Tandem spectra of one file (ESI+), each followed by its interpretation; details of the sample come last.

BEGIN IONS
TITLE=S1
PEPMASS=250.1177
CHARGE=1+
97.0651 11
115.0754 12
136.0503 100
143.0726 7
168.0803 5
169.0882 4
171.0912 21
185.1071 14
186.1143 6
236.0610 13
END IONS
Best ion formula, uncertain: C12H16N3O3+. (p = 0.51). Retention 623 s.
Peaks: 97.0651 C6H9O+; 115.0754 C6H11O2+; 136.0503 C6H6N3O+; 171.0912 C11H11N2+ (loss of CH5NO3)

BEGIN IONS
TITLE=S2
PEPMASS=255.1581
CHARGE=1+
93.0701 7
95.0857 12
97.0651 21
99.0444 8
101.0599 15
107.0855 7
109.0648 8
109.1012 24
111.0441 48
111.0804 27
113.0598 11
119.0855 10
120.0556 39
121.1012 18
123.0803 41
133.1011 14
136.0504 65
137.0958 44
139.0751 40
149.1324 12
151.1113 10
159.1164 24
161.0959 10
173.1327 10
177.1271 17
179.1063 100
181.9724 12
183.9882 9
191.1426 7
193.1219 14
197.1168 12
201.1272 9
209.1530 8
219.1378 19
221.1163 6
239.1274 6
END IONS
C14H23O4+; most likely C14H22O4 as [M+H]+. No structure assigned. (p = 0.91). Retention 674 s.
Peaks: 93.0701 C7H9+; 95.0857 C7H11+; 97.0651 C6H9O+; 99.0444 C5H7O2+; 101.0599 C5H9O2+; 107.0855 C8H11+; 109.0648 C7H9O+; 109.1012 C8H13+; 111.0441 C6H7O2+; 111.0804 C7H11O+; 113.0598 C6H9O2+; 119.0855 C9H11+; 121.1012 C9H13+; 123.0803 C8H11O+; 133.1011 C10H13+; 137.0958 C9H13O+; 139.0751 C8H11O2+; 149.1324 C11H17+; 151.1113 C10H15O+; 159.1164 C12H15+ (loss of C2H8O4); 161.0959 C11H13O+ (loss of C3H10O3); 173.1327 C13H17+ (loss of CH6O4); 177.1271 C12H17O+ (loss of C2H6O3); 179.1063 C11H15O2+ (loss of C3H8O2); 191.1426 C13H19O+ (loss of CH2O2 + H2O); 193.1219 C12H17O2+ (loss of C2H6O2); 197.1168 C11H17O3+ (loss of C3H6O); 201.1272 C14H17O+ (loss of 3 H2O); 209.1530 C13H21O2+ (loss of CH2O2); 219.1378 C14H19O2+ (loss of 2 H2O); 221.1163 C13H17O3+ (loss of CH6O); 239.1274 C13H19O4+ (loss of CH4)

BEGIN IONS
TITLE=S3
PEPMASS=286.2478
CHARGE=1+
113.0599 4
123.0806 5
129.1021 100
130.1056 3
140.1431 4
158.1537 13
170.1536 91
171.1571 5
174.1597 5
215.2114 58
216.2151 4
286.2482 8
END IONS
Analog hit: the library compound | CC=C(C)C(=O)NCCCNCCCCNC=O | [M+H]+ | delta +30.0470 | +C2H6. 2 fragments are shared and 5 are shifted. Likely C15H31N3O2, observed as [M+H]+. The link is tentative. Retention 700 s.
Peaks: 129.1021 C6H13N2O+; 140.1431 C9H18N+; 158.1537 C9H20NO+; 170.1536 C10H20NO+; 174.1597 C8H20N3O+; 215.2114 C12H27N2O+ (loss of C3H5NO); 286.2482 precursor

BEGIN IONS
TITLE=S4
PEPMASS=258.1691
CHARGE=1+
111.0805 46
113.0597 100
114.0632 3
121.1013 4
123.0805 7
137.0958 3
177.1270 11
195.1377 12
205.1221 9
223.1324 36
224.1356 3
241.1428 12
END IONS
Composition C13H24NO4+; not identified further. Class: Lactones. (p = 1.00). Retention 721 s.
Peaks: 111.0805 C7H11O+; 113.0597 C6H9O2+; 121.1013 C9H13+; 123.0805 C8H11O+; 177.1270 C12H17O+ (loss of CH7NO3); 195.1377 C12H19O2+ (loss of CH5NO2); 205.1221 C13H17O2+ (loss of 2 H2O + NH3); 223.1324 C13H19O3+ (loss of H2O + NH3); 241.1428 C13H21O4+ (loss of NH3)

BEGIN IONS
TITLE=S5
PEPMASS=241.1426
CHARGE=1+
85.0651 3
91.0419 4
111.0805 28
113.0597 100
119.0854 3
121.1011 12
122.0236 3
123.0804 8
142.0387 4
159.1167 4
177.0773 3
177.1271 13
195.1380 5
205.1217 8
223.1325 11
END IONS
C13H21O4+; most likely C13H20O4 as [M+H]+. No structure assigned. (p = 0.78). Retention 721 s.
Peaks: 111.0805 C7H11O+; 113.0597 C6H9O2+; 121.1011 C9H13+; 123.0804 C8H11O+; 159.1167 C12H15+ (loss of CH6O4); 177.1271 C12H17O+ (loss of CH2O2 + H2O); 195.1380 C12H19O2+ (loss of CH2O2); 205.1217 C13H17O2+ (loss of 2 H2O); 223.1325 C13H19O3+ (loss of H2O)

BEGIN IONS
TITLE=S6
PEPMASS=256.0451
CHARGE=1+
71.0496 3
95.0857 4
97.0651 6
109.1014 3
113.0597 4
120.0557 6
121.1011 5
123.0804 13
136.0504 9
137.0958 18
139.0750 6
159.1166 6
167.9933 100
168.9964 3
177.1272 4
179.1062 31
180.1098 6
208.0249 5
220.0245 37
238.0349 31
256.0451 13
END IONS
C11H14NO2S2+; most likely C11H13NO2S2 as [M+H]+. No structure assigned. Class: Benzothiazoles. (p = 0.97). Retention 732 s.
Peaks: 97.0651 C6H9O+; 113.0597 C6H9O2+; 121.1011 C9H13+; 123.0804 C8H11O+; 137.0958 C9H13O+; 139.0750 C8H11O2+; 167.9933 C7H6NS2+ (loss of C4H8O2); 208.0249 C10H10NS2+ (loss of CH4O2); 220.0245 C11H10NS2+ (loss of 2 H2O); 238.0349 C11H12NOS2+ (loss of H2O); 256.0451 precursor
Ranked candidates for C11H13NO2S2 [M+H]+: CC(O)(CO)CSc1nc2ccccc2s1 (in silico) (0.12); CC(CO)(CO)n1sc2ccccc2c1=S (0.06); CC(CO)(CO)N=c1ssc2ccccc12 (0.04); not listed (0.78)

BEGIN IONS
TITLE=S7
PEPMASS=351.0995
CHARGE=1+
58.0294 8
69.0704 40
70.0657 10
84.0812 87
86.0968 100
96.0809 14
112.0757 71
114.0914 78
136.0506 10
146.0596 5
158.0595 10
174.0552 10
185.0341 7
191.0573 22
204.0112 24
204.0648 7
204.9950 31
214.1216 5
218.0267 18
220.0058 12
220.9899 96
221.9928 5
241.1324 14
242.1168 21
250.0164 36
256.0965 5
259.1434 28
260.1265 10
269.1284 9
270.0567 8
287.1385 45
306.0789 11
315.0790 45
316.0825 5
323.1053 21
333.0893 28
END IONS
C16H19N2O5S+; most likely C16H18N2O5S as [M+H]+. No structure assigned. Class: Naphthalenes. (p = 0.93). Retention 736 s.
Peaks: 58.0294 C2H4NO+; 69.0704 C5H9+; 70.0657 C4H8N+; 84.0812 C5H10N+; 86.0968 C5H12N+; 96.0809 C6H10N+; 112.0757 C6H10NO+; 114.0914 C6H12NO+; 146.0596 C9H8NO+; 158.0595 C10H8NO+; 174.0552 C10H8NO2+; 191.0573 C10H9NO3+•; 204.0112 C10H6NO2S+; 204.0648 C11H10NO3+; 214.1216 C14H16NO+; 218.0267 C11H8NO2S+; 220.0058 C10H6NO3S+; 241.1324 C15H17N2O+; 242.1168 C15H16NO2+; 250.0164 C11H8NO4S+; 256.0965 C15H14NO3+ (loss of CH5NO2S); 259.1434 C15H19N2O2+ (loss of CO3S); 269.1284 C16H17N2O2+ (loss of H2O3S); 287.1385 C16H19N2O3+ (loss of O2S); 306.0789 C15H16NO4S+ (loss of CH3NO); 315.0790 C16H15N2O3S+ (loss of 2 H2O); 323.1053 C15H19N2O4S+ (loss of CO); 333.0893 C16H17N2O4S+ (loss of H2O)

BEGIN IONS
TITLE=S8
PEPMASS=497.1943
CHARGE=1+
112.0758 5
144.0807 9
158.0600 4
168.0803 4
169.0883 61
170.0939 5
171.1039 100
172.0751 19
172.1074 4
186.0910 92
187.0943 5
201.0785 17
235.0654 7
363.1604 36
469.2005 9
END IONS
Unknown. Retention 746 s.

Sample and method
Run type: blank
Method: carboxylic derivatization
Data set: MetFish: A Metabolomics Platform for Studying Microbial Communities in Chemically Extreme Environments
